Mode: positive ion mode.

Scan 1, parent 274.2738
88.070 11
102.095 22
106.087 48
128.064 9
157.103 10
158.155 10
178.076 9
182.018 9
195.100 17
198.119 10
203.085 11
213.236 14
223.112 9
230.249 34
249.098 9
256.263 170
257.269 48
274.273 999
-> The ion is C16H36NO2+. Retention time: 5.2 min.
Ranked candidates: 0.23 Palmitic acid, CCCCCCCCCCCCCCCC(=O)O as [M+NH4]+; 0.05 Lauryldiethanolamine, CCCCCCCCCCCCN(CCO)CCO as [M+H]+; 0.72 other
Assigned peaks: 106.087: C4H12NO2+; 256.263: C16H34NO+ (H2O lost); 274.273: C16H36NO2+ (precursor)

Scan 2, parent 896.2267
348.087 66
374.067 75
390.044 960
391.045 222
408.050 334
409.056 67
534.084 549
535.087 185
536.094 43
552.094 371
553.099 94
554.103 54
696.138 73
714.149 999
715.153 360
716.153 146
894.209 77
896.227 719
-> Not annotated. Retention time: 3.5 min.

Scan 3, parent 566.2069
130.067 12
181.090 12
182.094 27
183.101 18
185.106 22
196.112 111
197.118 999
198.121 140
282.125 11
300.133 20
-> Not annotated. Retention time: 3.5 min.

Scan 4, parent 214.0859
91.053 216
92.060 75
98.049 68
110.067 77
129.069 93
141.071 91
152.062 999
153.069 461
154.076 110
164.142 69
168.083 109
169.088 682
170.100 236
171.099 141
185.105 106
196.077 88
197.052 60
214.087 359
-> The ion is C13H12NO2+. Another ion of the same compound would help confirm this. Retention time: 3.0 min.
Assigned peaks: 91.053: C7H7+; 129.069: C10H9+ (C3H3NO2 lost); 152.062: C12H8+•; 153.069: C12H9+ (CH3NO2 lost); 169.088: C12H11N+•; 214.087: C13H12NO2+ (precursor)

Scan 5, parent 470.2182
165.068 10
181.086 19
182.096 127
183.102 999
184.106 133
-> No annotation. Retention time: 4.2 min.

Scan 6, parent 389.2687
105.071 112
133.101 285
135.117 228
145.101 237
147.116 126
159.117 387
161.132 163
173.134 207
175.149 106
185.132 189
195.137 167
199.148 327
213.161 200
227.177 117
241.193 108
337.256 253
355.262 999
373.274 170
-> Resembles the [M+H-H2O]+ spectrum of 1beta,3alpha,7alpha-Trihydroxy-5beta-cholan-24-oic Acid (CC(CCC(=O)O)C1CCC2C3C(O)CC4CC(O)CC(O)C4(C)C3CCC12C, m/z 391.2843); the precursor differs by -H2. Ion formula C24H37O4+. The scaffold is a hypothesis. Retention time: 5.0 min.
Assigned peaks: 105.071: C8H9+; 133.101: C10H13+; 135.117: C10H15+; 145.101: C11H13+; 147.116: C11H15+; 159.117: C12H15+; 161.132: C12H17+; 185.132: C14H17+; 195.137: C12H19O2+; 199.148: C15H19+

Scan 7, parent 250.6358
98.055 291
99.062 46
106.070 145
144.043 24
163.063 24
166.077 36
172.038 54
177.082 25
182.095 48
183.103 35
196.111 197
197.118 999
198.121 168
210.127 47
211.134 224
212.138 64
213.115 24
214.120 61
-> No confident match or formula. Retention time: 4.8 min.

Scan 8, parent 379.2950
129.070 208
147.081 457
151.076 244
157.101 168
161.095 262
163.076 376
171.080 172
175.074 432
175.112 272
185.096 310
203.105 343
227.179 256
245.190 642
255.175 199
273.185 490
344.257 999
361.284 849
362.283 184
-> Best ion formula, uncertain: C22H39N2O3+. Retention time: 4.8 min.
Assigned peaks: 129.070: C10H9+; 147.081: C10H11O+; 151.076: C9H11O2+; 157.101: C12H13+; 161.095: C11H13O+; 163.076: C10H11O2+; 171.080: C12H11O+; 175.112: C12H15O+; 185.096: C13H13O+; 245.190: C17H25O+; 344.257: C22H34NO2+ (H2O + NH3 lost); 361.284: C22H37N2O2+ (H2O lost)

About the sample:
Source: Mus musculus
MS platform: impact
Material: caecum tissue
Health: healthy
Extract: methanol-water (1:1)
Method: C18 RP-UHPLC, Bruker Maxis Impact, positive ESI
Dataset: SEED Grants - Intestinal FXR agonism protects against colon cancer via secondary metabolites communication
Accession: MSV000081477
